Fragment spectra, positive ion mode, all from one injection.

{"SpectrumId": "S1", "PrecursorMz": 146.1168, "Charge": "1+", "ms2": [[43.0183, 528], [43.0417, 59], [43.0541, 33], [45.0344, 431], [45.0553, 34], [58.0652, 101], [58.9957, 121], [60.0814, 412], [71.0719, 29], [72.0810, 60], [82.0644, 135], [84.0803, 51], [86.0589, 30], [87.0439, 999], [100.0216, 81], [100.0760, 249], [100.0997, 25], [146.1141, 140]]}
[M+H]+ of C7H15NO2. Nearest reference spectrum Deoxycarnitine, C[N+](C)(C)CCCC(=O)[O-]; the fit is partial, so an isomer is as likely. Compound class: Lipids and lipid-like molecules > Fatty Acyls.
Annotated peaks: m/z 87.0439 C4H7O2+ loss of C3H9N; m/z 60.0814 C3H10N+ loss of C4H6O2; m/z 58.0652 C3H8N+ loss of C4H8O2; m/z 45.0344 C2H5O+; m/z 43.0541 C3H7+; m/z 43.0183 C2H3O+

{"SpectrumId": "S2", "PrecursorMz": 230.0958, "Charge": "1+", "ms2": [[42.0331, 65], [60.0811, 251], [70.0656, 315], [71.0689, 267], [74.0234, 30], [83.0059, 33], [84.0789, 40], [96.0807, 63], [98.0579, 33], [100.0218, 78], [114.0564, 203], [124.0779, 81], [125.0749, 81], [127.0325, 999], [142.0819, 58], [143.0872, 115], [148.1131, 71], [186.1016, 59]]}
The ion is C9H16N3O2S+. Likely class: Carboxylic acids and derivatives.
Annotated peaks: m/z 127.0325 C5H7N2S+; m/z 100.0218 C4H6NS+; m/z 96.0807 C6H10N+; m/z 70.0656 C4H8N+; m/z 60.0811 C3H10N+; m/z 42.0331 C2H4N+

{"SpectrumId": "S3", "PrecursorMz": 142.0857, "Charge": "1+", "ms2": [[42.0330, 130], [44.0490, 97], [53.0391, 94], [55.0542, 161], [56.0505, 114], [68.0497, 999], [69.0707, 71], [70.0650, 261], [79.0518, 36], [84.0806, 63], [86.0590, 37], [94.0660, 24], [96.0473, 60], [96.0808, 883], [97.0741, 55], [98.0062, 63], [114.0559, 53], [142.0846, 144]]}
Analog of 1-Methylpiperidine-2-carboxylic acid (CN1CCCCC1C(=O)O); mass difference -2.0157, -H2. So [M+H]+ of C7H11NO2. Most simply two fewer hydrogens (one more ring or double bond), position undetermined. The scaffold is a hypothesis.
Annotated peaks: m/z 142.0846 C7H12NO2+ precursor; m/z 96.0808 C6H10N+ loss of CH2O2; m/z 94.0660 C6H8N+ loss of CH4O2; m/z 84.0806 C5H10N+ loss of C2H2O2; m/z 70.0650 C4H8N+ loss of C3H4O2; m/z 69.0707 C5H9+ loss of C2H3NO2; m/z 68.0497 C4H6N+ loss of C3H6O2; m/z 56.0505 C3H6N+ loss of C4H6O2; m/z 55.0542 C4H7+ loss of C3H5NO2; m/z 53.0391 C4H5+ loss of C3H7NO2; m/z 44.0490 C2H6N+ loss of C5H6O2; m/z 42.0330 C2H4N+

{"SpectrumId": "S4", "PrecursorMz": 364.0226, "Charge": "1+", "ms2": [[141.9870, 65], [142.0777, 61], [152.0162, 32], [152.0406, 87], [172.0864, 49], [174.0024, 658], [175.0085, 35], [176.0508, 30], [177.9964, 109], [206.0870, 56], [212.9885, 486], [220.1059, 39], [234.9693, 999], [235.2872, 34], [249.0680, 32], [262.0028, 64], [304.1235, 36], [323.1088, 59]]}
Formula only (level 4): ion C15H11FN3O3S2+; adduct uncertain.
Annotated peaks: m/z 174.0024 C6H5FNO2S+; m/z 141.9870 C4HFN3S+

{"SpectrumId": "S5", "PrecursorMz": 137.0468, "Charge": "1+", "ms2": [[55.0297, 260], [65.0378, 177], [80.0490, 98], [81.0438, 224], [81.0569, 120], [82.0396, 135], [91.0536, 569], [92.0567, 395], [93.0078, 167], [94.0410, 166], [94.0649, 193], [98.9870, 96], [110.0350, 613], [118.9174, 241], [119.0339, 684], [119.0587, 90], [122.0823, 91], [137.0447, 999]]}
Likely formula C5H4N4O ([M+H]+, ion C5H5N4O+).
Annotated peaks: m/z 137.0447 C5H5N4O+ precursor; m/z 119.0339 C5H3N4+ loss of H2O; m/z 110.0350 C4H4N3O+ loss of HCN; m/z 94.0410 C4H4N3+ loss of HNCO; m/z 93.0078 C4HN2O+ loss of CH4N2; m/z 82.0396 C3H4N3+ loss of C2HNO; m/z 81.0438 C4H5N2+ loss of CN2O; m/z 55.0297 C2H3N2+ loss of C3H2N2O
Ranked candidates for C5H4N4O [M+H]+: 0.24 Allopurinol, Oc1ncnc2n[nH]cc12; 0.09 Hypoxanthine, Oc1ncnc2nc[nH]c12; 0.67 other

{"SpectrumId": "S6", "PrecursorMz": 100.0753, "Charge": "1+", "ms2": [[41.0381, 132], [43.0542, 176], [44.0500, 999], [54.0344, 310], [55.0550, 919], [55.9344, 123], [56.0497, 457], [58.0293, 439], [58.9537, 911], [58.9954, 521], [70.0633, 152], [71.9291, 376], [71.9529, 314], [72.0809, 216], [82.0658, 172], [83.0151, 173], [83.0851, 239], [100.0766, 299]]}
The ion is C5H10NO+.
Annotated peaks: m/z 100.0766 C5H10NO+ precursor; m/z 82.0658 C5H8N+ loss of H2O; m/z 72.0809 C4H10N+ loss of CO; m/z 58.0293 C2H4NO+ loss of C3H6; m/z 56.0497 C3H6N+ loss of C2H4O; m/z 55.0550 C4H7+ loss of CH3NO; m/z 54.0344 C3H4N+ loss of C2H6O; m/z 44.0500 C2H6N+ loss of C3H4O; m/z 43.0542 C3H7+ loss of C2H3NO; m/z 41.0381 C3H5+ loss of C2H5NO

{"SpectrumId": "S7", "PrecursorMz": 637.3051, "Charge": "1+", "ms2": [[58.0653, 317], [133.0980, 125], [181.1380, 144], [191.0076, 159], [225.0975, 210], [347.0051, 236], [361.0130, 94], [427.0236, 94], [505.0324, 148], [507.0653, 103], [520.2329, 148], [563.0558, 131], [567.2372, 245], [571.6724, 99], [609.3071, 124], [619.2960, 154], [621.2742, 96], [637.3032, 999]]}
Formula C34H41FN4O7 ([M+H]+), rings plus double bonds: 16. No structure assigned.
Annotated peaks: m/z 637.3032 C34H42FN4O7+ precursor; m/z 621.2742 C33H38FN4O7+ loss of CH4; m/z 619.2960 C34H40FN4O6+ loss of H2O; m/z 609.3071 C33H42FN4O6+ loss of CO; m/z 567.2372 C33H32FN4O4+ loss of CH10O3; m/z 520.2329 C30H34NO7+; m/z 181.1380 C12H18F+; m/z 133.0980 C5H13N2O2+; m/z 58.0653 C3H8N+

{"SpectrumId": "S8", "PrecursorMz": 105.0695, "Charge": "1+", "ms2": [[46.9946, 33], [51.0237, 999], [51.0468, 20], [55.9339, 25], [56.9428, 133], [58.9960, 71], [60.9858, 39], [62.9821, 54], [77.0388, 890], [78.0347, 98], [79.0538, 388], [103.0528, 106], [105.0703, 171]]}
The ion is C8H9+.
Annotated peaks: m/z 105.0703 C8H9+ precursor; m/z 79.0538 C6H7+ loss of C2H2; m/z 77.0388 C6H5+ loss of C2H4; m/z 51.0237 C4H3+ loss of C4H6

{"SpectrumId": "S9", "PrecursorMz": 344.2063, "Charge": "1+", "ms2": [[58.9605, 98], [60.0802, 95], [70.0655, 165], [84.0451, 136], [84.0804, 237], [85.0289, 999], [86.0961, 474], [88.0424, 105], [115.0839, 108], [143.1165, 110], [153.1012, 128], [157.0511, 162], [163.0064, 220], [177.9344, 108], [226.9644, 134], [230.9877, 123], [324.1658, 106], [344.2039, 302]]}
acylcarnitine; CAR 10:2;O2; C17H29NO6; [M+H]+.
Annotated peaks: m/z 344.2039 C17H30NO6+ precursor; m/z 157.0511 C10H7NO+•; m/z 86.0961 C5H12N+; m/z 85.0289 C4H5O2+; m/z 84.0804 C5H10N+; m/z 84.0451 C4H6NO+; m/z 70.0655 C4H8N+; m/z 60.0802 C3H10N+

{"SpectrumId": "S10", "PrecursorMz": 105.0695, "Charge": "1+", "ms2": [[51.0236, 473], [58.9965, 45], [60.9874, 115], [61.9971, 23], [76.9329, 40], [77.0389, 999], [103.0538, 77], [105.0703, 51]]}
The ion is C8H9+.
Annotated peaks: m/z 105.0703 C8H9+ precursor; m/z 77.0389 C6H5+ loss of C2H4; m/z 51.0236 C4H3+ loss of C4H6

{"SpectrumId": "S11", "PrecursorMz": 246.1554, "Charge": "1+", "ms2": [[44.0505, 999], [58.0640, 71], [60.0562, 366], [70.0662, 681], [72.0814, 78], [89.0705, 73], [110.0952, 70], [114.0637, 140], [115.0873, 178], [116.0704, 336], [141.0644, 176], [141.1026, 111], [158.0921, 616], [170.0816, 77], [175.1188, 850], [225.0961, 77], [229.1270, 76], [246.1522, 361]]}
Level 3: related to the [M+H]+ ion of 2-(2-amino-3-phenylpropanamido)-5-carbamimidamidopentanoic acid, NC(N)=NCCCC(NC(=O)C(N)Cc1ccccc1)C(=O)O, with -C6H4 (-76.0313 Da). Likely C9H19N5O3, observed as [M+H]+. The link is tentative.
Annotated peaks: m/z 175.1188 C6H15N4O2+ loss of C3H5NO; m/z 158.0921 C6H12N3O2+ loss of C3H8N2O; m/z 141.1026 C7H13N2O+; m/z 116.0704 C5H10NO2+; m/z 115.0873 C5H11N2O+; m/z 89.0705 C3H9N2O+; m/z 72.0814 C4H10N+; m/z 70.0662 C4H8N+; m/z 44.0505 C2H6N+

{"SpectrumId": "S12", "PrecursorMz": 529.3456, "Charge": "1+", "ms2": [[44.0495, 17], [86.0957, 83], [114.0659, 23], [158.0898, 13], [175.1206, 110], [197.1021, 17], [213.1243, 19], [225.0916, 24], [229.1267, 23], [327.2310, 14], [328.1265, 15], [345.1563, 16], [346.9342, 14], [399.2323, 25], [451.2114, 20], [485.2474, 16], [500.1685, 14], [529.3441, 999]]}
Best formula C23H44N8O6 as [M+H]+; not identified further.
Annotated peaks: m/z 529.3441 C23H45N8O6+ precursor; m/z 399.2323 C17H31N6O5+; m/z 328.1265 C12H18N5O6+; m/z 225.0916 C15H13O2+; m/z 213.1243 C10H17N2O3+; m/z 114.0659 C4H8N3O+; m/z 86.0957 C5H12N+; m/z 44.0495 C2H6N+

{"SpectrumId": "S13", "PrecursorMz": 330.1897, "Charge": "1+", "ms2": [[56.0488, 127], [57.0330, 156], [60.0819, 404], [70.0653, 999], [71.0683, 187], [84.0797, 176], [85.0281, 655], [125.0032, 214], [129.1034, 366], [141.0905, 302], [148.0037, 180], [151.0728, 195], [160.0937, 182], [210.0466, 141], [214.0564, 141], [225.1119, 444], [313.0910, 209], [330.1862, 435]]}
acylcarnitine; CAR 9:2;O2; C16H27NO6; [M+H]+.
Annotated peaks: m/z 225.1119 C12H17O4+; m/z 141.0905 C8H13O2+; m/z 85.0281 C4H5O2+; m/z 84.0797 C5H10N+; m/z 70.0653 C4H8N+; m/z 60.0819 C3H10N+; m/z 57.0330 C3H5O+; m/z 56.0488 C3H6N+

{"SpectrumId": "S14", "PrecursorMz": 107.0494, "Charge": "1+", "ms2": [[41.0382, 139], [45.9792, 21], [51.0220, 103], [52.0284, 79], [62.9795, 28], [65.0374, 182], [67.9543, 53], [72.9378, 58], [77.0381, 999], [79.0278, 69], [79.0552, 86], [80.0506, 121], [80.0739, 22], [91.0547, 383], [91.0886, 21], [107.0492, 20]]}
The ion is C7H7O+.
Annotated peaks: m/z 107.0492 C7H7O+ precursor; m/z 79.0552 C6H7+ loss of CO; m/z 77.0381 C6H5+ loss of CH2O; m/z 65.0374 C5H5+ loss of C2H2O; m/z 51.0220 C4H3+ loss of C3H4O; m/z 41.0382 C3H5+ loss of C4H2O

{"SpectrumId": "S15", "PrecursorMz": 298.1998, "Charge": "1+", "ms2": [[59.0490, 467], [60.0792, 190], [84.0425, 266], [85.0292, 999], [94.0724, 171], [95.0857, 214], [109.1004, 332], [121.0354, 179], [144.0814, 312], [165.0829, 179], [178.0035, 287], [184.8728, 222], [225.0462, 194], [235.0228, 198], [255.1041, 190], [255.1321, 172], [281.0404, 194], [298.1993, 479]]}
CAR 9:2, C16H27NO4, [M+H]+; acylcarnitine by its class-specific fragments.
Annotated peaks: m/z 298.1993 C16H28NO4+ precursor; m/z 144.0814 C10H10N+; m/z 109.1004 C8H13+; m/z 95.0857 C7H11+; m/z 85.0292 C4H5O2+; m/z 59.0490 C3H7O+

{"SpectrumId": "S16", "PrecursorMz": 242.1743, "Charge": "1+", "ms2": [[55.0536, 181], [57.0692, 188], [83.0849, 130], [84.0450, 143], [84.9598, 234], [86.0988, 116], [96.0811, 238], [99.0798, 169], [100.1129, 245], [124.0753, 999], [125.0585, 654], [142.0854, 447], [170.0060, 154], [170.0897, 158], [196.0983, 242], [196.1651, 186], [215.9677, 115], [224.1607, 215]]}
The ion is C13H24NO3+.
Annotated peaks: m/z 142.0854 C7H12NO2+; m/z 125.0585 C7H9O2+; m/z 124.0753 C7H10NO+; m/z 100.1129 C6H14N+; m/z 99.0798 C6H11O+; m/z 96.0811 C6H10N+; m/z 84.0450 C4H6NO+; m/z 83.0849 C6H11+; m/z 57.0692 C4H9+; m/z 55.0536 C4H7+

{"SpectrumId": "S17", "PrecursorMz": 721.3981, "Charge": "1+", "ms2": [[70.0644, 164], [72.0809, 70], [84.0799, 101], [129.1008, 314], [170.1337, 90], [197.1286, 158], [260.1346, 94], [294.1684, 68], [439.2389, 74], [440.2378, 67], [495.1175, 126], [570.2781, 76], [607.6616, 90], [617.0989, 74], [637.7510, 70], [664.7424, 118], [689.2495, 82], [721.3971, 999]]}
C41H50FN8O3+ fits the precursor and fragments; [M+H]+ of C41H49FN8O3. Structure not assigned.
Annotated peaks: m/z 721.3971 C41H50FN8O3+ precursor; m/z 170.1337 C10H17FN+; m/z 84.0799 C5H10N+; m/z 72.0809 C4H10N+; m/z 70.0644 C4H8N+

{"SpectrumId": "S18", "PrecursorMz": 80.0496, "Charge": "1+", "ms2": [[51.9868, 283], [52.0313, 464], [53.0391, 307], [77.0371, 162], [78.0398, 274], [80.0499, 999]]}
The ion is C5H6N+.
Annotated peaks: m/z 80.0499 C5H6N+ precursor; m/z 53.0391 C4H5+ loss of HCN

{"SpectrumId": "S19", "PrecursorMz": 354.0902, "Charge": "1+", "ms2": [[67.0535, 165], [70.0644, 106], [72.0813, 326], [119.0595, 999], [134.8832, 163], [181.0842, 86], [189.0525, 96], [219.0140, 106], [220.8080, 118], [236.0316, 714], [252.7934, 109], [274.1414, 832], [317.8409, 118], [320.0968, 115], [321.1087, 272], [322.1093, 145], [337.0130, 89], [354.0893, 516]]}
Likely formula C16H14F3N3OS ([M+H]+, ion C16H15F3N3OS+). Likely class: Benzimidazoles.
Annotated peaks: m/z 354.0893 C16H15F3N3OS+ precursor; m/z 321.1087 C16H14F3N3O+•; m/z 236.0316 C12H5F3NO+; m/z 219.0140 C11H6FNOS+•; m/z 189.0525 C9H8F3O+; m/z 119.0595 C7H7N2+; m/z 72.0813 C4H10N+; m/z 70.0644 C4H8N+; m/z 67.0535 C5H7+
Ranked candidates for C16H14F3N3OS [M+H]+: 0.50 Cc1c(OCC(F)(F)F)ccnc1CSc1nc2ccccc2[nH]1; 0.06 Cc1cnc(CSc2nc3ccccc3[nH]2)cc1OCC(F)(F)F; 0.44 other

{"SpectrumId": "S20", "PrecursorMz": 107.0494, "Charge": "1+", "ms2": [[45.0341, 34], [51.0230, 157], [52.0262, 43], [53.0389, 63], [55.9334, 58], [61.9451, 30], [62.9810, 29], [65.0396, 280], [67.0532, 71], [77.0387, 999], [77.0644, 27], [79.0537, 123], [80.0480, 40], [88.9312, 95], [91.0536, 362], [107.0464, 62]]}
The ion is C7H7O+.
Annotated peaks: m/z 79.0537 C6H7+ loss of CO; m/z 77.0387 C6H5+ loss of CH2O; m/z 65.0396 C5H5+ loss of C2H2O; m/z 53.0389 C4H5+ loss of C3H2O; m/z 51.0230 C4H3+ loss of C3H4O

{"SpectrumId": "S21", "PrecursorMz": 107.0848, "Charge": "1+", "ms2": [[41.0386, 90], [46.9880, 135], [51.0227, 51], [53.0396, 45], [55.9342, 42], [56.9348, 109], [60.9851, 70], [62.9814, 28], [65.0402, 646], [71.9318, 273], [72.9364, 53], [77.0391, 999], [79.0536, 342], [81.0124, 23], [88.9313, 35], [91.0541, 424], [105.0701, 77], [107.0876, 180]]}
The ion is C8H11+.
Annotated peaks: m/z 91.0541 C7H7+ loss of CH4; m/z 79.0536 C6H7+ loss of C2H4; m/z 77.0391 C6H5+ loss of C2H6; m/z 53.0396 C4H5+ loss of C4H6; m/z 51.0227 C4H3+ loss of C4H8; m/z 41.0386 C3H5+ loss of C5H6

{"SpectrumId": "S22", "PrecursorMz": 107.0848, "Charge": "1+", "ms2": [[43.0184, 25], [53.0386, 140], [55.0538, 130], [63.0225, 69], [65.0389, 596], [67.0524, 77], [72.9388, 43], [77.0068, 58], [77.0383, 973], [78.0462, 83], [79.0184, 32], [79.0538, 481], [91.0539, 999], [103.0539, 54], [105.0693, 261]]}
The ion is C8H11+.
Annotated peaks: m/z 91.0539 C7H7+ loss of CH4; m/z 79.0538 C6H7+ loss of C2H4; m/z 77.0383 C6H5+ loss of C2H6; m/z 65.0389 C5H5+ loss of C3H6; m/z 63.0225 C5H3+ loss of C3H8; m/z 55.0538 C4H7+ loss of C4H4; m/z 53.0386 C4H5+ loss of C4H6

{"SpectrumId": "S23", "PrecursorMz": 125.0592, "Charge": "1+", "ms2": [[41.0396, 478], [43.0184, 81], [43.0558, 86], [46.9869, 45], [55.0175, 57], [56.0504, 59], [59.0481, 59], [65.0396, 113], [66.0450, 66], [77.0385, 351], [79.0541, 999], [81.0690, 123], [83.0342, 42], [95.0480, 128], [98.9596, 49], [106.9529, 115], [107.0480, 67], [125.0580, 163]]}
Likely formula C7H8O2 ([M+H]+, ion C7H9O2+).
Annotated peaks: m/z 107.0480 C7H7O+ loss of H2O; m/z 95.0480 C6H7O+ loss of CH2O; m/z 81.0690 C6H9+ loss of CO2; m/z 79.0541 C6H7+ loss of CH2O2; m/z 77.0385 C6H5+ loss of CH4O2; m/z 65.0396 C5H5+ loss of C2H4O2; m/z 59.0481 C3H7O+ loss of C4H2O; m/z 55.0175 C3H3O+ loss of C4H6O; m/z 43.0184 C2H3O+ loss of C5H6O; m/z 41.0396 C3H5+ loss of C4H4O2
Ranked candidates for C7H8O2 [M+H]+: 0.07 1,5,6,6a-tetrahydrocyclopenta[c]furan-3-one, O=C1OCC2CCC=C12; 0.04 3-prop-1-enyl-2H-furan-5-one, CC=CC1=CC(=O)OC1; 0.89 other

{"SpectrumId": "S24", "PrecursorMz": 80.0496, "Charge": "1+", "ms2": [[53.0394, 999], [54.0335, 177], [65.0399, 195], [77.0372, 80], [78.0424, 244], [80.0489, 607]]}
Likely formula C5H5N ([M+H]+, ion C5H6N+).
Annotated peaks: m/z 54.0335 C3H4N+ loss of C2H2; m/z 53.0394 C4H5+ loss of HCN
Ranked candidates for C5H5N [M+H]+: 0.32 Pyridine, c1ccncc1; 0.68 other

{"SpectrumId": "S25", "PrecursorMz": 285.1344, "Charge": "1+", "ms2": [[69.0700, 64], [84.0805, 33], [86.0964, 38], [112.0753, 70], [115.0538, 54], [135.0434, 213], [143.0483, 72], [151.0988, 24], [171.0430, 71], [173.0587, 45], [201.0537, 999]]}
Ion C15H17N4O2+; neutral C15H16N4O2, RDBE 10; structure open.
Annotated peaks: m/z 201.0537 C10H7N3O2+•; m/z 173.0587 C11H9O2+; m/z 171.0430 C11H7O2+; m/z 143.0483 C10H7O+; m/z 135.0434 C8H7O2+; m/z 115.0538 C9H7+; m/z 112.0753 C6H10NO+; m/z 69.0700 C5H9+

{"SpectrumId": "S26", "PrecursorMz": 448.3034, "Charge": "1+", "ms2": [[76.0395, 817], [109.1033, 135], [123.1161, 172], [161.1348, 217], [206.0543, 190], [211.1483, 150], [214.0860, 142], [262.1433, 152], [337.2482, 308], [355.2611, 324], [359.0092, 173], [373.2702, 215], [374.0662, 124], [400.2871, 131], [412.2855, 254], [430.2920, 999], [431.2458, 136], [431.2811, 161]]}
The ion is C26H42NO5+. Likely class: Steroids and steroid derivatives.
Annotated peaks: m/z 431.2811 C26H39O5+ loss of NH3; m/z 430.2920 C26H40NO4+ loss of H2O; m/z 412.2855 C26H38NO3+ loss of 2 H2O; m/z 400.2871 C25H38NO3+ loss of CH4O2; m/z 355.2611 C24H35O2+ loss of C2H7NO3; m/z 262.1433 C15H20NO3+; m/z 214.0860 C13H12NO2+; m/z 211.1483 C16H19+; m/z 123.1161 C9H15+; m/z 76.0395 C2H6NO2+
Ranked candidates: 0.09 glycohyocholic acid, CC(CCC(=O)NCC(=O)O)C1CCC2C3C(O)C(O)C4CC(O)CCC4(C)C3CCC12C as [M+H-H2O]+; 0.06 7-oxo-glycolithocholate, CC(CCC(=O)NCC(=O)O)C1CCC2C3C(=O)CC4CC(O)CCC4(C)C3CCC12C as [M+H]+; 0.85 other

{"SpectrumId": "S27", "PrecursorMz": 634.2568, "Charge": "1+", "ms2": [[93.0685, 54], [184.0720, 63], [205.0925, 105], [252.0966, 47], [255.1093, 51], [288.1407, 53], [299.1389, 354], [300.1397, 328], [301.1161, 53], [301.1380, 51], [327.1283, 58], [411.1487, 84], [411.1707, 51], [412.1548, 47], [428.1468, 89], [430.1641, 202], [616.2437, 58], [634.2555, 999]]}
Level 4: C35H32FN7O4 | [M+H]+.
Annotated peaks: m/z 634.2555 C35H33FN7O4+ precursor; m/z 616.2437 C35H31FN7O3+ loss of H2O; m/z 327.1283 C22H16FN2+; m/z 301.1380 C22H18F+; m/z 255.1093 C10H15N4O4+; m/z 252.0966 C11H14N3O4+; m/z 205.0925 C6H13N4O4+

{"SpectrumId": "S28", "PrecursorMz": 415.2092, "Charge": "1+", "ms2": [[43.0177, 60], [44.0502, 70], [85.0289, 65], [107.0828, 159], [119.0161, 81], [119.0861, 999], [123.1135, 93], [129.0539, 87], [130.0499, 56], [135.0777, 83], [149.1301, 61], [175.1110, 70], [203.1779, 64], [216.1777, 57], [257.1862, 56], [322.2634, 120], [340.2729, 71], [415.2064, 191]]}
The ion is C22H32NaO6+.
Annotated peaks: m/z 415.2064 C22H32NaO6+ precursor; m/z 257.1862 C16H26NaO+; m/z 175.1110 C12H15O+; m/z 135.0777 C7H12NaO+; m/z 129.0539 C6H9O3+; m/z 119.0861 C9H11+; m/z 85.0289 C4H5O2+; m/z 43.0177 C2H3O+

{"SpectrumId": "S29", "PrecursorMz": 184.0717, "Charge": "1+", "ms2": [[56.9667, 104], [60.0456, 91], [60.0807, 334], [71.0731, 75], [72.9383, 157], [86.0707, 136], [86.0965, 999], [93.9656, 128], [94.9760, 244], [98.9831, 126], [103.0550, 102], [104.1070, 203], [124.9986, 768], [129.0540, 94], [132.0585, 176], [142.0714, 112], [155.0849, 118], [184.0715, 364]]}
[M]+ of C5H15NO4P: Phosphocholine, C[N+](C)(C)CCOP(=O)([O-])O.
Annotated peaks: m/z 184.0715 C5H15NO4P+ precursor; m/z 124.9986 C2H6O4P+ loss of C3H9N; m/z 104.1070 C5H14NO+ choline; m/z 98.9831 H4O4P+ loss of C5H11N; m/z 86.0965 C5H12N+ loss of H3PO4; m/z 60.0807 C3H10N+ protonated trimethylamine
Ranked candidates for C5H14NO4P [M]+: 0.91 Phosphocholine, C[N+](C)(C)CCOP(=O)([O-])O; 0.09 other

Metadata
Sample origin: Homo sapiens
MS platform: 6545 Q-TOF LC/MS
Study: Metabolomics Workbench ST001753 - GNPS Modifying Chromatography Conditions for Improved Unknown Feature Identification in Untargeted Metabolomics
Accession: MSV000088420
